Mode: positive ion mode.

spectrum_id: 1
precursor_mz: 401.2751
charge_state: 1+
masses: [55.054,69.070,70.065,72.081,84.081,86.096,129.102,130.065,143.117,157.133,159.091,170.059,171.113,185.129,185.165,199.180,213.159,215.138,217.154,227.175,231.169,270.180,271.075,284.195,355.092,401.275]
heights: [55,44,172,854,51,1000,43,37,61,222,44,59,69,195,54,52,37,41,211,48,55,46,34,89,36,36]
annotation: ["C4H7+","C5H9+","C4H8N+","C4H10N+","C5H10N+","C5H12N+","C6H13N2O+",null,"C7H15N2O+","C8H17N2O+","C10H11N2+","C11H8NO+","C8H15N2O2+","C9H17N2O2+","C10H21N2O+","C11H23N2O+",null,"C10H19N2O3+","C10H21N2O3+","C12H23N2O2+","C11H23N2O3+","C13H24N3O3+",null,"C14H26N3O3+",null,"precursor"]
ID: Ion C19H37N4O5+, likely [M+H]+ of C19H36N4O5; structure open. (p = 0.98). Observed at 4.3 min.

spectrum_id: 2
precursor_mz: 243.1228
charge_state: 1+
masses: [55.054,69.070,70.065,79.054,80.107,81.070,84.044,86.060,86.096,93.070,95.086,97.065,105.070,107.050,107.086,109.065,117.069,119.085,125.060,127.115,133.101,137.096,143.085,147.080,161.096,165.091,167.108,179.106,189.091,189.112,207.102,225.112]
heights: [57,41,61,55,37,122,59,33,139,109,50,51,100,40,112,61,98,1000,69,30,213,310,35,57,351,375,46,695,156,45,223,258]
annotation: ["C4H7+","C5H9+",null,"C6H7+",null,"C6H9+",null,null,null,"C7H9+","C7H11+","C6H9O+","C8H9+","C7H7O+","C8H11+","C7H9O+","C9H9+","C9H11+","C7H9O2+",null,"C10H13+","C9H13O+",null,"C10H11O+ (loss of C2H8O4)","C11H13O+ (loss of CH6O4)","C10H13O2+ (loss of C2H6O3)",null,"C11H15O2+ (loss of CH2O2 + H2O)","C12H13O2+ (loss of 3 H2O)","C9H17O4+ (loss of C3H2O)","C12H15O3+ (loss of 2 H2O)","C12H17O4+ (loss of H2O)"]
ID: Level 4: C12H18O5 | [M+H]+. Observed at 4.3 min.

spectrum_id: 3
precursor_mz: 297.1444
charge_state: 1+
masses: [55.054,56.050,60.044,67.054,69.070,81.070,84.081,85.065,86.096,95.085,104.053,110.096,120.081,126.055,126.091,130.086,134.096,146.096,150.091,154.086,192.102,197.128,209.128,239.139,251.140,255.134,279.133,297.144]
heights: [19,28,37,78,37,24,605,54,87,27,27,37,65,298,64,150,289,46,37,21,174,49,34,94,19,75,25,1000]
annotation: [null,"C3H6N+","C2H6NO+","C5H7+","C5H9+",null,"C5H10N+","C5H9O+","C5H12N+","C7H11+",null,"C7H12N+","C8H10N+","C6H8NO2+","C7H12NO+","C6H12NO2+","C9H12N+","C10H12N+","C9H12NO+",null,"C11H14NO2+","C10H17N2O2+","C11H17N2O2+ (loss of C3H4O3)","C12H19N2O3+ (loss of C2H2O2)",null,"C12H19N2O4+ (loss of C2H2O)","C14H19N2O4+ (loss of H2O)","precursor"]
ID: Ion C14H21N2O5+, likely [M+H]+ of C14H20N2O5; structure open. Likely class: Carboxylic acids and derivatives. (p = 0.92). Observed at 4.3 min.
Structure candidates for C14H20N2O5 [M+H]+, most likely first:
CC(=O)NC(CCCCn1cc(O)c(=O)cc1C)C(=O)O (in silico): 0.10
CC(=O)NC(CCCCn1ccc(=O)c(O)c1C)C(=O)O (in silico): 0.07
not listed: 0.83

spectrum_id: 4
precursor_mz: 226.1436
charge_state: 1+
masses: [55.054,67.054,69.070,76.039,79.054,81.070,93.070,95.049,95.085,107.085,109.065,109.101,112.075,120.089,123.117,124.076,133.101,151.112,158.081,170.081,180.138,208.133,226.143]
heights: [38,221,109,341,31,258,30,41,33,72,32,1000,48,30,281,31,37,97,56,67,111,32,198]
annotation: [null,"C5H7+","C5H9+","C2H6NO2+",null,"C6H9+",null,"C6H7O+",null,"C8H11+",null,"C8H13+","C6H10NO+",null,"C9H15+",null,null,"C10H15O+ (loss of C2H5NO2)","C7H12NO3+ (loss of C5H8)","C8H12NO3+ (loss of C4H8)","C11H18NO+ (loss of CH2O2)",null,"precursor"]
ID: The ion is C12H20NO3+. Likely class: Carboxylic acids and derivatives. (p = 1.00). Observed at 4.3 min.

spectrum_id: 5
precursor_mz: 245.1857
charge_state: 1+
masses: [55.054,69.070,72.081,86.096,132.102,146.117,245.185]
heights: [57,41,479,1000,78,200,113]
annotation: ["C4H7+","C5H9+","C4H10N+","C5H12N+","C6H14NO2+","C7H16NO2+ (loss of C5H9NO)","precursor"]
ID: Ion C12H25N2O3+, likely [M+H]+ of C12H24N2O3; structure open. Likely class: Carboxylic acids and derivatives. (p = 0.99). Observed at 4.3 min.

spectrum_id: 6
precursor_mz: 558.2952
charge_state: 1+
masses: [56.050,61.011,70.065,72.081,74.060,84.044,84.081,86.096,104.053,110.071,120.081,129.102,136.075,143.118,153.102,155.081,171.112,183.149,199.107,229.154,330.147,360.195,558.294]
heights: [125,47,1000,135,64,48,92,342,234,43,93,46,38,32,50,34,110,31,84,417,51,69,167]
annotation: ["C3H6N+","C2H5S+","C4H8N+","C4H10N+","C3H8NO+","C4H6NO+","C5H10N+","C5H12N+","C4H10NS+","C5H8N3+","C8H10N+","C6H13N2O+",null,null,"C8H13N2O+",null,"C8H15N2O2+",null,"C9H15N2O3+","C11H21N2O3+","C14H24N3O4S+",null,"precursor"]
ID: Ion C25H44N5O7S+, likely [M+H]+ of C25H43N5O7S; structure open. Likely class: Polypeptides. (p = 0.98). Observed at 4.3 min.
Structure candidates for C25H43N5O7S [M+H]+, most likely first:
CCC(C)C(NC(=O)C1CCCN1C(=O)C(CCSC)NC(=O)C1CCCN1C(=O)C(N)C(C)O)C(=O)O (in silico): 0.18
not listed: 0.82

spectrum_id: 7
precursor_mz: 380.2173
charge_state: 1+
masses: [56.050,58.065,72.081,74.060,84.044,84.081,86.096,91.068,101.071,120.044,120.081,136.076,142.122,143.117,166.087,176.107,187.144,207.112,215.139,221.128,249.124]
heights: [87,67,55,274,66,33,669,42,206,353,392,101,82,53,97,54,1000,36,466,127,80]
annotation: ["C3H6N+","C3H8N+","C4H10N+","C3H8NO+","C4H6NO+",null,"C5H12N+",null,"C4H9N2O+","C7H6NO+","C8H10N+","C8H10NO+","C8H16NO+","C7H15N2O+","C9H12NO2+","C11H14NO+","C9H19N2O2+",null,"C10H19N2O3+","C12H17N2O2+","C13H17N2O3+"]
ID: Ion C19H30N3O5+, likely [M+H]+ of C19H29N3O5; structure open. (p = 0.96). Observed at 4.4 min.
Structure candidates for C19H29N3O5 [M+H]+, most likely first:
Thr-Ile-Phe, CCC(C)C(NC(=O)C(N)C(C)O)C(=O)NC(Cc1ccccc1)C(=O)O: 0.44
Thr-Leu-Phe, CC(C)CC(NC(=O)C(N)C(C)O)C(=O)NC(Cc1ccccc1)C(=O)O: 0.07
not listed: 0.49

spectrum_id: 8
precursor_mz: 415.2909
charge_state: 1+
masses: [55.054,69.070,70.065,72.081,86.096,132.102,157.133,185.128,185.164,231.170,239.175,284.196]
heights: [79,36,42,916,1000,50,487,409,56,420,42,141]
annotation: ["C4H7+",null,"C4H8N+","C4H10N+","C5H12N+","C6H14NO2+","C8H17N2O+","C9H17N2O2+","C10H21N2O+","C11H23N2O3+","C13H23N2O2+","C14H26N3O3+"]
ID: Ion C20H39N4O5+, likely [M+H]+ of C20H38N4O5; structure open. Likely class: Polypeptides. (p = 1.00). Observed at 4.4 min.
Structure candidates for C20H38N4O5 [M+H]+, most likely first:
CCC(C)C(NC(=O)C(NC(=O)C(NC(=O)C(C)N)C(C)CC)C(C)C)C(=O)O (in silico): 0.07
CCC(C)C(NC(=O)C(C)N)C(=O)NC(C(=O)NC(CC(C)C)C(=O)O)C(C)C (in silico): 0.03
not listed: 0.90

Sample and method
Organism: Mus musculus
MS platform: Q Exactive
Preparation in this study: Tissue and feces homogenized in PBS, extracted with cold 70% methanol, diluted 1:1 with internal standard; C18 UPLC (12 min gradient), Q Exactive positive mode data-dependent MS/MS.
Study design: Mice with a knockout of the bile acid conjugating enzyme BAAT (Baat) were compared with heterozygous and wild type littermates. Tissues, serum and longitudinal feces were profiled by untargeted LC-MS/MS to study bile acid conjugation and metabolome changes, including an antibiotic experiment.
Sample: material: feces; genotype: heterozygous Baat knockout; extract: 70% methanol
Study: BAAT knockout mouse metabolome
Tags: Mouse, bile acid, BAAT
